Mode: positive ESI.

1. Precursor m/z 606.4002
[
(83.0861,100) = C6H11+,
(570.3786,74) = C34H52NO6+ (loss of 2 H2O),
(285.1848,37) = C19H25O2+,
(530.3479,31) = C31H48NO6+ (loss of C3H8O2),
(148.0603,23) = C5H10NO4+,
(130.0501,21) = C5H8NO3+,
(102.0553,19) = C4H8NO2+,
(84.0449,17) = C4H6NO+,
(552.3669,17) = C31H52O8+•,
(97.1017,16) = C7H13+,
(381.3180,15),
(423.3264,13) = C29H43O2+,
(524.3744,13) = C33H50NO4+ (loss of CH6O4),
(81.0705,12) = C6H9+,
(298.1282,12) = C14H20NO6+,
(512.3385,9) = C31H46NO5+ (loss of C3H10O3),
(267.1738,8),
(588.3893,8) = C34H54NO7+ (loss of H2O),
(189.0910,7) = C12H13O2+,
(139.1480,7) = C10H19+,
(542.3867,7) = C33H52NO5+ (loss of CH2O2 + H2O),
(161.1325,7) = C12H17+,
(441.3362,6) = C29H45O3+,
(159.1166,6) = C12H15+,
(145.1012,5) = C11H13+,
(239.1792,5) = C18H23+,
(392.2043,5),
(133.1016,5) = C10H13+
]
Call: Tentative composition C34H56NO8+. (p = 0.67). Observed at 7.5 min.

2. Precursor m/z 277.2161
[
(277.2159,100) = C18H29O2+ precursor,
(151.1117,69) = C10H15O+,
(93.0703,56) = C7H9+,
(95.0496,53) = C6H7O+,
(81.0704,49) = C6H9+,
(81.0341,45) = C5H5O+,
(107.0858,41) = C8H11+,
(79.0548,36) = C6H7+,
(133.1012,34) = C10H13+,
(95.0859,29) = C7H11+,
(147.1168,27) = C11H15+,
(105.0702,27) = C8H9+,
(109.1015,26) = C8H13+,
(91.0547,24) = C7H7+,
(165.1273,23) = C11H17O+,
(161.1324,21) = C12H17+,
(121.1013,18) = C9H13+,
(231.2106,18) = C17H27+ (loss of CH2O2),
(119.0857,18) = C9H11+,
(83.0496,16) = C5H7O+,
(135.1168,16) = C10H15+,
(149.1324,13) = C11H17+,
(109.0650,12) = C7H9O+,
(259.2049,12),
(123.1170,10) = C9H15+,
(83.0860,10) = C6H11+,
(125.0961,10) = C8H13O+,
(131.0857,9) = C10H11+
]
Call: The ion is C18H29O2+. (p = 1.00). Observed at 6.5 min.

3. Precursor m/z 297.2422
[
(183.1380,100) = C11H19O2+,
(279.2317,53) = C18H31O2+ (loss of H2O),
(95.0859,48) = C7H11+,
(81.0704,39) = C6H9+,
(232.9280,37),
(109.1015,30) = C8H13+,
(97.1016,27) = C7H13+,
(125.0962,26) = C8H13O+,
(251.2368,22) = C17H31O+ (loss of CH2O2),
(135.1170,21) = C10H15+,
(261.2213,20) = C18H29O+ (loss of 2 H2O),
(107.0858,18) = C8H11+,
(93.0706,18) = C7H9+,
(250.9388,16),
(169.1584,15) = C11H21O+,
(83.0860,14) = C6H11+,
(123.1172,12) = C9H15+,
(204.9332,11),
(121.1014,11) = C9H13+,
(297.2426,11) = C18H33O3+ precursor,
(79.0548,10) = C6H7+,
(189.1124,9),
(97.0653,9) = C6H9O+,
(147.1168,8) = C11H15+,
(153.1278,8) = C10H17O+,
(214.9172,8),
(137.1326,8) = C10H17+,
(84.9603,7)
]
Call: The ion is C18H33O3+. (p = 1.00). Observed at 6.9 min.

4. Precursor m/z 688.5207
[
(89.0602,100) = C4H9O2+,
(133.0861,52) = C6H13O3+,
(177.1116,18) = C8H17O4+,
(85.1020,15) = C6H13+,
(87.0446,10) = C4H7O2+,
(117.0911,9) = C6H13O2+,
(257.2476,8) = C16H33O2+,
(671.4948,5) = C34H71O12+ (loss of NH3),
(111.1172,4) = C8H15+,
(131.0706,4) = C6H11O3+,
(310.6797,4),
(213.2220,3) = C14H29O+,
(688.5212,3) = C34H74NO12+ precursor,
(161.1165,3),
(135.1220,3),
(221.1382,3) = C10H21O5+,
(97.1012,3) = C7H13+,
(154.1183,3),
(135.1011,3) = C6H15O3+,
(526.7838,2),
(85.1062,2)
]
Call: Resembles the [M+NH4]+ spectrum of Polidocanol (CCCCCCCCCCCCOCCOCCOCCOCCOCCOCCOCCOCCOCCO, m/z 600.4681); the precursor differs by +C4H8O2. So [M+NH4]+ of C34H70O12. The link is tentative. Observed at 7.1 min.

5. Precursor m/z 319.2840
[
(89.0602,100),
(151.0964,35) = C6H15O4+,
(133.0860,22),
(85.1018,17) = C6H13+,
(107.0704,5) = C4H11O3+,
(310.6820,4),
(160.8429,3),
(80.9482,2)
]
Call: Formula C18H38O4, ion [M+H]+. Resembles Triethylene Glycol Monododecyl Ether (CCCCCCCCCCCCOCCOCCOCCO) but not peak for peak; possibly an isomer. Chain, branch and double-bond positions are not determined. Observed at 7.4 min.

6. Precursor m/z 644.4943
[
(89.0602,100) = C4H9O2+,
(133.0860,63) = C6H13O3+,
(85.1017,16) = C6H13+,
(177.1121,16) = C8H17O4+,
(117.0915,9) = C6H13O2+,
(87.0447,8) = C4H7O2+,
(257.2483,7) = C16H33O2+,
(627.4674,7) = C32H67O11+ (loss of NH3),
(97.1018,5) = C7H13+,
(644.4941,5) = C32H70NO11+ precursor,
(304.9118,4),
(131.0706,4) = C6H11O3+,
(301.2744,4) = C18H37O3+,
(221.1388,3) = C10H21O5+,
(236.9247,3),
(111.1176,3) = C8H15+,
(213.2213,3) = C14H29O+,
(459.2811,3) = C20H43O11+,
(327.2028,2) = C14H31O8+,
(372.8964,2),
(99.1175,2) = C7H15+,
(175.0974,2) = C8H15O4+,
(310.7091,2)
]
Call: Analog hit: Polidocanol | CCCCCCCCCCCCOCCOCCOCCOCCOCCOCCOCCOCCOCCO | [M+NH4]+ | delta +44.0262 | +C2H4O. So [M+NH4]+ of C32H66O11. The formula is firmer than the structure. Observed at 7.1 min.

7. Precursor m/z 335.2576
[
(335.2574,100) = C21H35O3+ precursor,
(81.0704,54) = C6H9+,
(95.0860,45) = C7H11+,
(93.0704,24) = C7H9+,
(109.1015,24) = C8H13+,
(135.1167,21) = C10H15+,
(121.1017,20) = C9H13+,
(107.0860,19) = C8H11+,
(79.0547,18) = C6H7+,
(133.1013,12) = C10H13+,
(149.1328,11) = C11H17+,
(91.0549,9) = C7H7+,
(243.2109,9) = C18H27+ (loss of C3H8O3),
(119.0858,9) = C9H11+,
(147.1169,8) = C11H15+,
(261.2220,8) = C18H29O+ (loss of C3H6O2),
(131.0858,7) = C10H11+,
(161.1320,7) = C12H17+,
(173.1322,7) = C13H17+,
(83.0861,6) = C6H11+,
(123.1169,6) = C9H15+,
(145.1003,6),
(163.1485,6) = C12H19+,
(105.0705,5) = C8H9+,
(159.1166,5) = C12H15+,
(195.0985,4),
(187.1481,4) = C14H19+,
(112.0672,3)
]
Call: The ion is C21H35O3+. (p = 1.00). Observed at 7.0 min.

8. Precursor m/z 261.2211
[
(261.2211,100) = C18H29O+ precursor,
(243.2104,43) = C18H27+ (loss of H2O),
(121.1013,28) = C9H13+,
(149.1325,26) = C11H17+,
(163.1483,26) = C12H19+ (loss of C6H10O),
(135.1168,25) = C10H15+,
(93.0704,20) = C7H9+,
(107.0859,19) = C8H11+,
(95.0860,18) = C7H11+,
(81.0705,15) = C6H9+,
(161.1324,15) = C12H17+,
(79.0548,13) = C6H7+,
(133.1012,12) = C10H13+,
(145.1012,11) = C11H13+,
(177.1638,9) = C13H21+ (loss of C5H8O),
(173.1328,9) = C13H17+ (loss of C5H12O),
(147.1167,9) = C11H15+,
(187.1478,8) = C14H19+ (loss of C4H10O),
(131.0856,8) = C10H11+,
(109.1014,8) = C8H13+,
(105.0702,8) = C8H9+,
(119.0856,7) = C9H11+,
(91.0547,7) = C7H7+,
(159.1171,6) = C12H15+,
(123.1174,5) = C9H15+,
(83.0860,4) = C6H11+,
(175.1482,3) = C13H19+ (loss of C5H10O),
(201.1629,3)
]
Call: The ion is C18H29O+. Likely class: Fatty Acyls. (p = 1.00). Observed at 7.0 min.

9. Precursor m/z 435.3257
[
(435.3250,100) = C30H43O2+ precursor,
(95.0860,88) = C7H11+,
(119.0857,69) = C9H11+,
(109.1015,67) = C8H13+,
(187.1481,55) = C14H19+,
(203.1795,49) = C15H23+,
(147.1168,44) = C11H15+,
(133.1012,43) = C10H13+,
(201.1637,42) = C15H21+,
(121.1012,39) = C9H13+,
(107.0859,39) = C8H11+,
(159.1169,37) = C12H15+,
(81.0705,37) = C6H9+,
(161.1322,35) = C12H17+,
(175.1481,33) = C13H19+,
(189.1637,32) = C14H21+,
(145.1010,29) = C11H13+,
(199.1479,24) = C15H19+,
(173.1325,24) = C13H17+,
(389.3202,23) = C29H41+ (loss of CH2O2),
(123.1170,21) = C9H15+,
(105.0702,20) = C8H9+,
(135.1169,18) = C10H15+,
(213.1639,18) = C16H21+,
(339.2327,17) = C23H31O2+ (loss of C7H12),
(185.1323,16) = C14H17+,
(171.1165,16) = C13H15+,
(149.1325,13) = C11H17+
]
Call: The ion is C30H43O2+. (p = 1.00). Observed at 6.3 min.

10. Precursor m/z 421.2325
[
(421.2324,100) = C18H39NaO7P+ precursor,
(321.1436,28) = C12H27NaO6P+,
(146.9817,28) = C2H5NaO4P+,
(221.0546,10) = C6H15NaO5P+,
(203.0442,5) = C6H13NaO4P+,
(90.9772,2),
(80.9483,1),
(216.9232,1),
(141.0896,1) = C6H14NaO2+,
(158.9639,1),
(120.9658,1),
(77.9184,1),
(169.8592,1),
(156.0694,1)
]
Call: Ion C18H39NaO7P+, likely [M+Na]+ of C18H39O7P; structure open. Likely class: Organic phosphoric acids and derivatives. (p = 1.00). Observed at 6.5 min.
Structure candidates for C18H39O7P [M+Na]+, most likely first: Tri(butoxyethyl)phosphate, CCCCOCCOP(=O)(OCCOCCCC)OCCOCCCC: 0.17; other: 0.83

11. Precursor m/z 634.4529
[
(89.0602,100) = C4H9O2+ (piece *CCOCCO),
(133.0859,68) = C6H13O3+ (piece *CCOCCOCCO),
(291.2321,34) = C19H31O2+ (piece *CCOCCOc1ccc(CCCCCCCCC)cc1),
(247.2047,32),
(121.0649,23) = C8H9O+,
(177.1122,23) = C8H17O4+ (piece *CCOCCOCCOCCO),
(85.1018,17) = C6H13+ (piece *CCCCCC),
(87.0446,17) = C4H7O2+,
(617.4214,17),
(147.0806,14) = C10H11O+,
(165.0909,14) = C10H13O2+,
(335.2576,10) = C21H35O3+ (piece *CCOCCOCCOc1ccc(CCCCCCCCC)cc1),
(131.0706,8) = C6H11O3+,
(163.1115,8) = C11H15O+,
(634.4492,7) = C33H64NO10+ precursor,
(226.9510,7),
(90.9772,6),
(191.1071,5) = C12H15O2+,
(491.2858,5) = C24H43O10+ (piece *c1ccc(OCCOCCOCCOCCOCCOCCOCCOCCOCCO)cc1),
(158.9634,5),
(175.0967,4) = C8H15O4+,
(209.1180,4) = C12H17O3+,
(583.0583,4),
(455.8474,4),
(317.2504,4),
(149.0959,4) = C10H13O+,
(412.6687,4),
(173.9763,4)
]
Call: C33H60O10, seen as [M+NH4]+. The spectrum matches Nonoxynol-9, CCCCCCCCCc1ccc(OCCOCCOCCOCCOCCOCCOCCOCCOCCO)cc1 (MSI level 2). A positional isomer or stereoisomer could give the same spectrum. Class: Phenol ethers. Observed at 6.8 min.

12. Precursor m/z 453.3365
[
(187.1480,100) = C14H19+,
(119.0857,92) = C9H11+,
(189.1637,87) = C14H21+,
(435.3256,57) = C30H43O2+ (loss of H2O),
(145.1011,56) = C11H13+,
(159.1169,54) = C12H15+,
(201.1637,52) = C15H21+,
(95.0858,52) = C7H11+,
(133.1013,51) = C10H13+,
(203.1794,49) = C15H23+,
(207.1740,45) = C14H23O+,
(109.1015,44) = C8H13+,
(147.1167,38) = C11H15+,
(199.1479,36) = C15H19+,
(107.0858,33) = C8H11+,
(121.1012,32) = C9H13+,
(175.1480,32) = C13H19+,
(135.1168,27) = C10H15+,
(161.1322,26) = C12H17+,
(191.1797,26) = C14H23+,
(173.1322,25) = C13H17+,
(213.1634,22) = C16H21+,
(123.1170,18) = C9H15+,
(389.3199,17) = C29H41+ (loss of CH2O2 + H2O),
(81.0705,15) = C6H9+,
(453.3398,15) = C30H45O3+ precursor,
(215.1797,15) = C16H23+,
(177.1641,14) = C13H21+
]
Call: The ion is C30H45O3+. Likely class: Prenol lipids. (p = 1.00). Observed at 6.3 min.

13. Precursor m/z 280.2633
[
(95.0860,100) = C7H11+,
(81.0704,99) = C6H9+,
(263.2365,98) = C18H31O+ (loss of NH3),
(109.1015,76) = C8H13+,
(245.2261,75) = C18H29+ (loss of H2O + NH3),
(280.2633,71) = C18H34NO+ precursor,
(83.0861,60) = C6H11+,
(97.1016,47) = C7H13+,
(123.1170,38) = C9H15+,
(133.1012,36) = C10H13+,
(121.1013,31) = C9H13+,
(161.1324,28),
(147.1167,25) = C11H15+,
(119.0857,25) = C9H11+,
(135.1167,23) = C10H15+,
(149.1325,22) = C11H17+,
(107.0857,22) = C8H11+,
(114.0916,20) = C6H12NO+,
(100.0762,20) = C5H10NO+,
(163.1481,20) = C12H19+,
(93.0704,20) = C7H9+,
(165.1637,18) = C12H21+,
(137.1325,17) = C10H17+,
(175.1481,16),
(105.0703,16) = C8H9+,
(128.1070,16) = C7H14NO+,
(97.0652,16) = C6H9O+,
(179.1792,15) = C13H23+
]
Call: The ion is C18H34NO+. Likely class: Fatty Acyls. (p = 0.99). Observed at 7.5 min.

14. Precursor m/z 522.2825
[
(337.2733,100) = C21H37O3+,
(95.0859,15) = C7H11+,
(81.0705,15) = C6H9+,
(109.1014,7) = C8H13+,
(83.0861,5) = C6H11+,
(93.0702,4) = C7H9+,
(88.0398,4),
(121.1014,3),
(123.1166,3),
(107.0859,3),
(97.1016,3),
(133.1011,3),
(79.0549,2),
(350.2688,2),
(263.2370,2)
]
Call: The ion is C24H45NO9P+. Likely class: Glycerophospholipids. (p = 0.99). Observed at 6.7 min.

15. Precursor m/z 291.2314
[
(93.0703,100) = C7H9+,
(135.1169,88) = C10H15+,
(121.1014,68) = C9H13+,
(107.0859,67) = C8H11+,
(291.2314,66) = C19H31O2+ precursor,
(79.0548,52) = C6H7+,
(149.1324,43) = C11H17+,
(81.0705,37) = C6H9+,
(95.0860,27) = C7H11+,
(119.0858,21) = C9H11+,
(109.1014,21) = C8H13+,
(133.1014,18) = C10H13+,
(147.1165,17) = C11H15+,
(161.1324,15) = C12H17+,
(91.0546,14) = C7H7+,
(105.0703,12) = C8H9+,
(259.2063,12) = C18H27O+ (loss of CH4O),
(145.1012,9) = C11H13+,
(175.1481,9) = C13H19+,
(131.0855,8) = C10H11+,
(159.1166,8) = C12H15+,
(83.0860,8) = C6H11+,
(95.0498,8) = C6H7O+,
(163.1481,8) = C12H19+,
(149.0964,6) = C10H13O+,
(129.0704,6) = C10H9+,
(97.1018,5) = C7H13+,
(171.1168,5)
]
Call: The ion is C19H31O2+. Likely class: Fatty Acyls. (p = 1.00). Observed at 7.1 min.

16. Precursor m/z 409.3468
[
(409.3462,100) = C29H45O+ precursor,
(201.1637,86) = C15H21+,
(159.1168,45) = C12H15+,
(189.1640,45) = C14H21+,
(95.0860,44) = C7H11+,
(187.1481,39) = C14H19+,
(107.0859,36) = C8H11+,
(119.0858,35) = C9H11+,
(173.1326,33) = C13H17+,
(145.1014,30) = C11H13+,
(109.1014,30) = C8H13+,
(147.1170,29) = C11H15+,
(133.1010,29) = C10H13+,
(163.1482,27) = C12H19+,
(121.1014,24) = C9H13+,
(203.1792,24) = C15H23+,
(135.1172,23) = C10H15+,
(207.1741,22) = C14H23O+,
(227.1797,21) = C17H23+,
(391.3351,20),
(161.1327,18) = C12H17+,
(81.0704,18) = C6H9+,
(131.0858,16) = C10H11+,
(229.1950,15) = C17H25+,
(175.1483,14) = C13H19+,
(123.1170,14) = C9H15+,
(337.2896,13) = C25H37+ (loss of C4H8O),
(213.1642,13) = C16H21+
]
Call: The ion is C29H45O+. (p = 1.00). Observed at 6.6 min.

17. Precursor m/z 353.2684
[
(261.2210,100) = C18H29O+ (loss of C3H8O3),
(81.0704,56) = C6H9+,
(95.0859,52) = C7H11+,
(109.1015,37) = C8H13+,
(243.2105,32) = C18H27+,
(121.1013,31) = C9H13+,
(135.1168,30) = C10H15+,
(107.0858,27) = C8H11+,
(93.0703,27) = C7H9+,
(149.1324,25) = C11H17+,
(353.2682,24) = C21H37O4+ precursor,
(123.1169,20) = C9H15+,
(173.1324,20) = C13H17+,
(335.2578,18) = C21H35O3+ (loss of H2O),
(163.1480,18) = C12H19+,
(79.0548,17) = C6H7+,
(159.1167,16) = C12H15+,
(131.0855,15) = C10H11+,
(147.1168,14) = C11H15+,
(145.1011,14) = C11H13+,
(161.1323,14) = C12H17+,
(133.1012,13) = C10H13+,
(187.1480,12) = C14H19+,
(119.0857,11) = C9H11+,
(105.0702,11) = C8H9+,
(137.1324,9) = C10H17+,
(91.0546,9) = C7H7+,
(279.2314,7) = C18H31O2+ (loss of C3H6O2)
]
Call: Lipid MG 18:3 (C21H36O4, [M+H]+); chains and positions are not fixed. (p = 0.93). Observed at 7.0 min.

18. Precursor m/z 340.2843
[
(340.2846,100) = C20H38NO3+ precursor,
(298.2738,20) = C18H36NO2+ (loss of C2H2O),
(280.2639,11) = C18H34NO+ (loss of C2H4O2),
(97.1016,10) = C7H13+,
(142.1592,9) = C9H20N+,
(83.0861,9) = C6H11+,
(263.2380,8) = C18H31O+ (loss of C2H7NO2),
(81.0705,7) = C6H9+,
(95.0859,7) = C7H11+,
(245.2262,6) = C18H29+ (loss of C2H9NO3),
(109.1017,5) = C8H13+,
(322.2744,4) = C20H36NO2+ (loss of H2O),
(111.1172,3) = C8H15+,
(121.1015,3) = C9H13+,
(172.1332,3) = C9H18NO2+,
(154.1229,3) = C9H16NO+,
(107.0856,3) = C8H11+,
(123.1172,3) = C9H15+,
(93.0702,3) = C7H9+,
(133.1011,3) = C10H13+,
(147.1167,2) = C11H15+,
(161.1331,2) = C12H17+,
(119.0861,2) = C9H11+,
(149.1328,2) = C11H17+,
(175.1501,2),
(105.0703,2) = C8H9+,
(163.1480,2) = C12H19+,
(137.0965,2) = C9H13O+
]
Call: The ion is C20H38NO3+. (p = 1.00). Observed at 7.5 min.

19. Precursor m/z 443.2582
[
(229.1222,100) = C15H17O2+,
(201.1273,59) = C14H17O+,
(173.1325,32) = C13H17+,
(187.1115,32) = C13H15O+,
(443.2564,21) = C30H35O3+ precursor,
(227.1427,15) = C16H19O+,
(183.1164,10) = C14H15+,
(90.9771,10),
(213.1274,9) = C15H17O+,
(215.1431,8) = C15H19O+,
(323.2004,7) = C22H27O2+,
(211.1118,6) = C15H15O+,
(185.1327,6) = C14H17+,
(159.1172,6) = C12H15+,
(199.1476,5) = C15H19+,
(131.0855,5) = C10H11+,
(305.1886,5),
(214.1354,4),
(157.1016,4) = C12H13+,
(145.1009,4),
(133.1017,4),
(425.2473,4),
(171.1169,3),
(159.0800,3),
(415.2627,3),
(397.2553,3),
(143.0853,3),
(119.0860,3)
]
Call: Tentative composition C30H35O3+. This ion alone may not settle the call. (p = 0.81). Observed at 7.5 min.

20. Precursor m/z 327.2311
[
(327.2315,100) = C22H31O2+ precursor,
(281.2260,75) = C21H29+ (loss of CH2O2),
(245.1536,18) = C16H21O2+ (loss of C6H10),
(225.1629,18),
(199.1485,17) = C15H19+,
(159.1165,15) = C12H15+,
(173.1325,13) = C13H17+,
(119.0855,12) = C9H11+,
(95.0858,9) = C7H11+,
(81.0705,9) = C6H9+,
(95.0162,8),
(147.1169,8) = C11H15+,
(185.1335,7) = C14H17+,
(211.1479,6) = C16H19+,
(107.0855,6) = C8H11+,
(109.1015,5) = C8H13+,
(299.2355,5),
(105.0698,5) = C8H9+,
(187.1485,5) = C14H19+,
(90.9773,5),
(121.1012,5) = C9H13+,
(131.0858,5) = C10H11+,
(161.1322,4) = C12H17+,
(175.1484,4) = C13H19+,
(259.1690,4) = C17H23O2+ (loss of C5H8),
(171.1163,4) = C13H15+,
(234.1632,4),
(201.1641,3)
]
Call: The ion is C22H31O2+. (p = 0.99). Observed at 6.6 min.

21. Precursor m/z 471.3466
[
(425.3418,100) = C29H45O2+ (loss of CH2O2),
(187.1481,73) = C14H19+,
(407.3307,71) = C29H43O+ (loss of CH2O2 + H2O),
(189.1638,61) = C14H21+,
(453.3368,51) = C30H45O3+ (loss of H2O),
(201.1638,47) = C15H21+,
(119.0857,41) = C9H11+,
(95.0858,38) = C7H11+,
(107.0858,37) = C8H11+,
(121.1011,31) = C9H13+,
(173.1325,31) = C13H17+,
(159.1169,30) = C12H15+,
(175.1482,28) = C13H19+,
(425.1576,28),
(135.1169,27) = C10H15+,
(163.1478,26) = C12H19+,
(133.1016,26) = C10H13+,
(215.1797,25) = C16H23+,
(145.1013,24) = C11H13+,
(161.1324,24) = C12H17+,
(147.1169,24) = C11H15+,
(109.1015,23) = C8H13+,
(123.1171,22) = C9H15+,
(203.1799,21) = C15H23+,
(267.2109,21) = C20H27+,
(385.1667,19),
(177.1641,19) = C13H21+,
(199.1490,18) = C15H19+
]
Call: The ion is C30H47O4+. Likely class: Prenol lipids. (p = 1.00). Observed at 6.2 min.

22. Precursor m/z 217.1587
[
(217.1585,100) = C15H21O+ precursor,
(109.0651,29) = C7H9O+,
(175.1117,23) = C12H15O+ (loss of C3H6),
(161.0960,18) = C11H13O+ (loss of C4H8),
(189.1636,14) = C14H21+ (loss of CO),
(107.0858,12) = C8H11+,
(123.0805,11) = C8H11O+ (loss of C7H10),
(189.1274,10) = C13H17O+ (loss of C2H4),
(133.1012,10) = C10H13+ (loss of C5H8O),
(199.1480,9) = C15H19+ (loss of H2O),
(188.1194,8) = C13H16O+•,
(119.0857,7) = C9H11+ (loss of C6H10O),
(95.0859,7) = C7H11+,
(121.1013,6) = C9H13+ (loss of C6H8O),
(174.1038,6) = C12H14O+•,
(135.0804,6) = C9H11O+ (loss of C6H10),
(147.1168,5) = C11H15+ (loss of C4H6O),
(157.1011,5) = C12H13+ (loss of C3H8O),
(109.1014,5) = C8H13+,
(171.1167,5) = C13H15+ (loss of C2H6O),
(147.0804,4) = C10H11O+ (loss of C5H10),
(81.0704,4) = C6H9+,
(202.1351,4) = C14H18O+•,
(159.1168,4) = C12H15+ (loss of C3H6O),
(173.0960,4) = C12H13O+ (loss of C3H8),
(105.0702,3) = C8H9+,
(93.0703,3) = C7H9+,
(175.1474,3)
]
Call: The ion is C15H21O+. (p = 1.00). Observed at 6.4 min.

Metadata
Organism: Stachytarpheta cayennensis
Acquired on: Q Exactive
Run details: method: C18 reverse phase, positive mode, Q Exactive; latitude and longitude as deposited: 21.63 N, 158.04 W; extract: methanol-water (4:1); material: plant
Study: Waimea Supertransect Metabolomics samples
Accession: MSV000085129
